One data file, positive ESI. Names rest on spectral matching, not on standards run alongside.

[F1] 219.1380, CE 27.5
67.055,0.44 [C5H7+] 79.055,0.34 [C6H7+] 81.071,0.36 [C6H9+] 91.055,0.70 [C7H7+] 93.070,0.44 [C7H9+] 95.086,0.40 [C7H11+] 105.070,0.85 [C8H9+] 107.086,0.28 [C8H11+] 109.101,0.36 [C8H13+] 117.070,0.44 [C9H9+] 119.086,0.41 [C9H11+] 121.101,0.30 [C9H13+ (loss of C5H6O2)] 131.086,0.98 [C10H11+ (loss of C4H8O2)] 133.101,0.37 [C10H13+ (loss of C4H6O2)] 145.101,0.68 [C11H13+ (loss of C3H6O2)] 173.132,1.00 [C13H17+ (loss of CH2O2)] 177.091,0.36 [C11H13O2+ (loss of C3H6)] 219.138,0.85 [C14H19O2+ (precursor)]
Call: The ion is C14H19O2+.

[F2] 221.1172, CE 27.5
117.070,0.05 [C9H9+] 130.065,0.05 161.060,0.04 162.068,0.06 175.076,0.03 176.071,0.04 177.091,1.00 [C11H13O2+ (loss of C2H4O)] 178.095,0.04
Call: The ion is C13H17O3+.
Structure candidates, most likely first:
  COc1cc(CCC=O)cc2c1OC(C)C2 as [M+H]+ (0.17)
  2-methoxy-6-(oxiran-2-ylmethyl)-4-prop-2-enylphenol, C=CCc1cc(CC2CO2)c(O)c(OC)c1 as [M+H]+ (0.06)
  3-(2-hydroxy-3-methoxy-5-prop-2-enylphenyl)propane-1,2-diol, C=CCc1cc(CC(O)CO)c(O)c(OC)c1 as [M+H-H2O]+ (0.05)
  none of these (0.72)

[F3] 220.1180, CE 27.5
57.071,0.06 [C4H9+] 59.050,0.04 [C3H7O+] 67.055,0.06 [C5H7+] 69.071,0.05 [C5H9+] 70.030,0.07 [C3H4NO+] 72.045,0.17 [C3H6NO+] 73.029,0.03 [C3H5O2+] 85.065,0.10 [C5H9O+] 90.056,1.00 [C3H8NO2+] 95.050,0.06 [C6H7O+] 98.024,0.16 [C4H4NO2+] 103.076,0.08 [C5H11O2+] 116.035,0.14 [C4H6NO3+] 124.076,0.18 [C7H10NO+ (loss of C2H8O4)] 142.086,0.09 [C7H12NO2+ (loss of C2H6O3)] 184.097,0.19 [C9H14NO3+ (loss of 2 H2O)] 202.107,0.28 [C9H16NO4+ (loss of H2O)] 220.118,0.26 [C9H18NO5+ (precursor)]
Call: [M+H]+, C9H17NO5, CC(C)(CO)C(O)C(=O)NCCC(=O)O, pantothenic acid [level 2]. Compound class: Organooxygen compounds.

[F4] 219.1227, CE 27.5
67.055,0.37 [C5H7+] 79.055,0.07 [C6H7+] 81.071,0.35 [C6H9+] 93.070,0.10 [C7H9+] 95.086,0.13 [C7H11+] 105.070,0.07 [C8H9+] 109.102,1.00 [C8H13+] 119.086,0.10 [C9H11+] 121.101,0.09 [C9H13+ (loss of CH6O5)] 125.060,0.07 [C7H9O2+ (loss of C3H10O3)] 131.086,0.07 137.096,0.76 [C9H13O+ (loss of CH6O4)] 147.080,0.08 [C10H11O+ (loss of H8O4)] 155.107,0.35 [C9H15O2+ (loss of CH2O2 + H2O)] 165.091,0.58 [C10H13O2+ (loss of 3 H2O)] 183.102,0.16 [C10H15O3+ (loss of 2 H2O)] 189.091,0.08 201.113,0.08 [C10H17O4+ (loss of H2O)]
Call: Ion C10H19O5+, likely [M+H]+ of C10H18O5; structure open.

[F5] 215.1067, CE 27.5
105.070,0.24 [C8H9+] 117.070,0.45 [C9H9+ (loss of C5H6O2)] 128.062,0.80 [C10H8+•] 129.070,0.41 [C10H9+ (loss of C4H6O2)] 131.086,0.28 [C10H11+ (loss of C4H4O2)] 141.070,0.32 [C11H9+ (loss of C3H6O2)] 143.086,0.73 [C11H11+ (loss of C3H4O2)] 145.065,0.26 [C10H9O+ (loss of C4H6O)] 145.101,0.24 [C11H13+ (loss of C3H2O2)] 154.078,0.36 [C12H10+•] 155.086,0.28 [C12H11+ (loss of C2H4O2)] 159.117,0.38 [C12H15+ (loss of C2O2)] 169.101,0.66 [C13H13+ (loss of CH2O2)] 171.081,0.60 [C12H11O+ (loss of C2H4O)] 172.088,0.22 [C12H12O+•] 187.112,0.62 [C13H15O+ (loss of CO)] 197.096,0.22 [C14H13O+ (loss of H2O)] 215.106,1.00 [C14H15O2+ (precursor)]
Call: The ion is C14H15O2+.

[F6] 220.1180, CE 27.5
57.071,0.08 [C4H9+] 59.050,0.05 [C3H7O+] 67.055,0.06 [C5H7+] 69.071,0.05 [C5H9+] 70.030,0.09 [C3H4NO+] 72.045,0.17 [C3H6NO+] 85.065,0.12 [C5H9O+] 90.056,1.00 [C3H8NO2+] 95.050,0.08 [C6H7O+] 98.024,0.18 [C4H4NO2+] 103.076,0.08 [C5H11O2+] 116.035,0.13 [C4H6NO3+] 124.076,0.19 [C7H10NO+ (loss of C2H8O4)] 142.086,0.08 [C7H12NO2+ (loss of C2H6O3)] 184.097,0.21 [C9H14NO3+ (loss of 2 H2O)] 202.108,0.29 [C9H16NO4+ (loss of H2O)] 205.159,0.08 220.118,0.25 [C9H18NO5+ (precursor)]
Call: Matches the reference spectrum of pantothenic acid. Formula C9H17NO5, ion [M+H]+, structure CC(C)(CO)C(O)C(=O)NCCC(=O)O. Class: Organic oxygen compounds > Organooxygen compounds.

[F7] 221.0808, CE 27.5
118.042,0.02 161.060,1.00 [C10H9O2+ (loss of C2H4O2)] 162.063,0.03 175.075,0.07 [C11H11O2+ (loss of CH2O2)] 203.070,0.04
Call: The ion is C12H13O4+.

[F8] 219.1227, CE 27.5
67.055,0.35 [C5H7+] 81.071,0.43 [C6H9+] 91.055,0.20 [C7H7+] 95.086,0.23 [C7H11+] 105.070,0.25 [C8H9+] 109.102,1.00 [C8H13+] 119.086,0.22 [C9H11+] 129.070,0.23 [C10H9+ (loss of H10O5)] 131.086,0.36 137.096,0.71 [C9H13O+ (loss of CH6O4)] 141.070,0.23 145.101,0.26 155.107,0.33 [C9H15O2+ (loss of CH2O2 + H2O)] 159.081,0.20 159.117,0.22 165.091,0.53 [C10H13O2+ (loss of 3 H2O)] 174.068,0.41 189.091,0.51
Call: Ion C10H19O5+, likely [M+H]+ of C10H18O5; structure open.

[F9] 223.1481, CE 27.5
117.070,0.04 [C9H9+] 153.070,0.04 [C12H9+ (loss of C5H10)] 155.086,0.05 [C12H11+ (loss of C5H8)] 165.070,0.12 [C13H9+ (loss of C4H10)] 166.078,0.08 [C13H10+•] 167.086,0.14 [C13H11+ (loss of C4H8)] 169.101,0.02 [C13H13+ (loss of C4H6)] 178.077,0.03 179.086,0.16 [C14H11+ (loss of C3H8)] 180.093,0.08 [C14H12+•] 181.101,0.49 [C14H13+ (loss of C3H6)] 182.107,0.02 193.101,0.30 [C15H13+ (loss of C2H6)] 194.109,0.10 [C15H14+•] 195.117,0.14 [C15H15+ (loss of C2H4)] 208.090,0.05 208.125,0.23 [C16H16+•] 223.148,1.00 [C17H19+ (precursor)]
Call: The ion is C17H19+.

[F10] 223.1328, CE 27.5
55.055,0.24 [C4H7+] 81.071,0.21 [C6H9+] 83.050,0.57 [C5H7O+] 93.070,0.29 [C7H9+] 95.086,0.36 [C7H11+] 97.065,0.29 [C6H9O+] 105.070,0.27 [C8H9+] 107.086,0.34 [C8H11+] 119.086,0.34 [C9H11+] 121.101,0.37 [C9H13+] 123.081,0.38 [C8H11O+] 135.080,0.45 [C9H11O+ (loss of C4H8O2)] 145.101,0.21 [C11H13+ (loss of C2H6O3)] 159.117,0.44 [C12H15+ (loss of CH2O2 + H2O)] 163.112,0.37 [C11H15O+ (loss of C2H4O2)] 177.127,0.35 [C12H17O+ (loss of CH2O2)] 205.122,0.23 [C13H17O2+ (loss of H2O)] 223.133,1.00 [C13H19O3+ (precursor)]
Call: The ion is C13H19O3+.

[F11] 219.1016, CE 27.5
69.062,0.12 91.055,0.16 [C7H7+] 115.055,0.14 [C9H7+] 128.062,0.12 [C10H8+•] 129.070,0.49 [C10H9+ (loss of C3H6O3)] 131.049,0.12 [C9H7O+ (loss of C4H8O2)] 131.086,0.47 [C10H11+ (loss of C3H4O3)] 141.070,0.39 [C11H9+ (loss of C2H6O3)] 157.065,0.26 [C11H9O+ (loss of C2H6O2)] 158.073,0.27 [C11H10O+•] 159.081,0.32 [C11H11O+ (loss of C2H4O2)] 169.065,0.17 [C12H9O+ (loss of CH6O2)] 174.068,0.91 [C11H10O2+•] 175.075,0.15 [C11H11O2+ (loss of C2H4O)] 186.067,0.20 [C12H10O2+•] 189.091,1.00 [C12H13O2+ (loss of CH2O)] 201.091,0.39 [C13H13O2+ (loss of H2O)] 219.102,0.96 [C13H15O3+ (precursor)]
Call: The ion is C13H15O3+.

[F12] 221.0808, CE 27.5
118.042,0.02 161.060,1.00 [C10H9O2+ (loss of C2H4O2)] 162.063,0.03 175.075,0.07 [C11H11O2+ (loss of CH2O2)] 203.070,0.04
Call: The ion is C12H13O4+.

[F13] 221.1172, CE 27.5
81.071,0.04 [C6H9+] 91.055,0.04 [C7H7+] 93.071,0.03 95.086,0.04 [C7H11+] 105.070,0.06 [C8H9+] 107.086,0.03 117.070,0.06 [C9H9+] 119.086,0.06 [C9H11+] 123.081,0.06 [C8H11O+ (loss of C5H6O2)] 133.101,0.04 [C10H13+ (loss of C3H4O3)] 147.117,0.05 [C11H15+ (loss of C2H2O3)] 161.060,0.03 162.068,0.06 175.075,0.06 [C11H11O2+ (loss of C2H6O)] 175.148,0.07 177.091,1.00 [C11H13O2+ (loss of C2H4O)] 178.094,0.03 203.143,0.04
Call: The ion is C13H17O3+.

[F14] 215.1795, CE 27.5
67.055,0.07 [C5H7+] 81.071,0.15 [C6H9+] 91.055,0.09 [C7H7+] 93.070,0.11 [C7H9+] 95.086,0.14 [C7H11+] 105.070,0.23 [C8H9+] 107.086,0.18 [C8H11+] 117.070,0.10 [C9H9+ (loss of C7H14)] 119.086,0.24 [C9H11+ (loss of C7H12)] 121.101,0.15 [C9H13+ (loss of C7H10)] 131.086,0.29 [C10H11+ (loss of C6H12)] 133.101,0.14 [C10H13+ (loss of C6H10)] 145.101,0.46 [C11H13+ (loss of C5H10)] 155.086,0.08 159.117,0.58 [C12H15+ (loss of C4H8)] 173.133,0.36 [C13H17+ (loss of C3H6)] 187.148,0.11 [C14H19+ (loss of C2H4)] 215.179,1.00 [C16H23+ (precursor)]
Call: The ion is C16H23+.

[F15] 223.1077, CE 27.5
134.060,0.02 144.045,0.04 [C9H6NO+ (loss of C2H9NO2)] 162.055,1.00 [C9H8NO2+ (loss of C2H7NO)] 163.059,0.02 223.108,0.02 [C11H15N2O3+ (precursor)]
Call: Ion C11H15N2O3+, likely [M+H]+ of C11H14N2O3; structure open. Class: Benzene and substituted derivatives.

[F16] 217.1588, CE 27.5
55.055,0.15 [C4H7+] 83.050,0.18 [C5H7O+] 93.071,0.12 [C7H9+] 105.070,0.23 [C8H9+] 107.086,0.32 [C8H11+] 111.044,0.23 119.086,0.22 [C9H11+ (loss of C6H10O)] 133.101,0.17 [C10H13+ (loss of C5H8O)] 143.086,0.12 [C11H11+ (loss of C4H10O)] 145.101,0.15 [C11H13+ (loss of C4H8O)] 155.070,0.29 157.101,0.20 [C12H13+ (loss of C3H8O)] 159.117,0.23 [C12H15+ (loss of C3H6O)] 161.096,0.26 [C11H13O+ (loss of C4H8)] 173.081,0.15 175.112,0.12 [C12H15O+ (loss of C3H6)] 199.148,0.20 [C15H19+ (loss of H2O)] 217.159,1.00 [C15H21O+ (precursor)]
Call: The ion is C15H21O+.

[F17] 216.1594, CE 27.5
55.055,0.03 83.050,0.05 86.097,1.00 [C5H12N+] 101.060,0.02 105.070,0.02 111.044,0.06 128.107,0.50 [C7H14NO+ (loss of C4H8O2)] 155.070,0.07 170.118,0.46 [C9H16NO2+ (loss of C2H6O)] 173.081,0.03 174.149,0.07 [C9H20NO2+ (loss of C2H2O)]
Call: Putatively Ethyl 3-(N-butylacetamido)propionate (C11H21NO3, [M+H]+): CCCCN(CCC(=O)OCC)C(C)=O. Belongs to Organic acids and derivatives > Carboxylic acids and derivatives.

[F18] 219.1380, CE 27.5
67.055,0.44 [C5H7+] 79.055,0.34 [C6H7+] 81.071,0.36 [C6H9+] 91.055,0.70 [C7H7+] 93.070,0.44 [C7H9+] 95.086,0.40 [C7H11+] 105.070,0.85 [C8H9+] 107.086,0.28 [C8H11+] 109.101,0.36 [C8H13+] 117.070,0.44 [C9H9+] 119.086,0.41 [C9H11+] 121.101,0.30 [C9H13+ (loss of C5H6O2)] 131.086,0.98 [C10H11+ (loss of C4H8O2)] 133.101,0.37 [C10H13+ (loss of C4H6O2)] 145.101,0.68 [C11H13+ (loss of C3H6O2)] 173.132,1.00 [C13H17+ (loss of CH2O2)] 177.091,0.36 [C11H13O2+ (loss of C3H6)] 219.138,0.85 [C14H19O2+ (precursor)]
Call: The ion is C14H19O2+.

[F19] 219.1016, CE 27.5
91.055,0.13 [C7H7+] 115.054,0.11 [C9H7+] 128.062,0.09 [C10H8+•] 129.070,0.32 [C10H9+ (loss of C3H6O3)] 131.049,0.09 [C9H7O+ (loss of C4H8O2)] 131.086,0.30 [C10H11+ (loss of C3H4O3)] 141.070,0.28 [C11H9+ (loss of C2H6O3)] 145.065,0.07 [C10H9O+ (loss of C3H6O2)] 157.065,0.18 [C11H9O+ (loss of C2H6O2)] 158.073,0.18 [C11H10O+•] 159.080,0.20 [C11H11O+ (loss of C2H4O2)] 169.065,0.12 [C12H9O+ (loss of CH6O2)] 174.068,0.67 [C11H10O2+•] 175.076,0.23 [C11H11O2+ (loss of C2H4O)] 186.068,0.13 [C12H10O2+•] 189.091,0.73 [C12H13O2+ (loss of CH2O)] 201.091,0.32 [C13H13O2+ (loss of H2O)] 219.102,1.00 [C13H15O3+ (precursor)]
Call: The ion is C13H15O3+.

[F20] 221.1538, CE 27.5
69.071,0.31 [C5H9+] 81.071,0.52 [C6H9+] 91.055,0.36 [C7H7+] 93.071,0.71 [C7H9+] 95.050,0.45 [C6H7O+] 95.086,0.49 [C7H11+] 105.070,0.88 [C8H9+] 107.086,0.60 [C8H11+] 119.086,0.90 [C9H11+] 123.081,0.37 [C8H11O+ (loss of C6H10O)] 133.101,0.46 [C10H13+ (loss of C4H8O2)] 147.117,0.31 [C11H15+ (loss of C3H6O2)] 161.133,1.00 [C12H17+ (loss of C2H4O2)] 175.148,0.30 [C13H19+ (loss of CH2O2)] 185.133,0.66 [C14H17+ (loss of 2 H2O)] 203.143,0.75 [C14H19O+ (loss of H2O)] 203.180,0.33 221.154,0.84 [C14H21O2+ (precursor)]
Call: The ion is C14H21O2+.

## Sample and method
Study organism: Schisandra chinensis
Acquired on: Q Exactive
Project: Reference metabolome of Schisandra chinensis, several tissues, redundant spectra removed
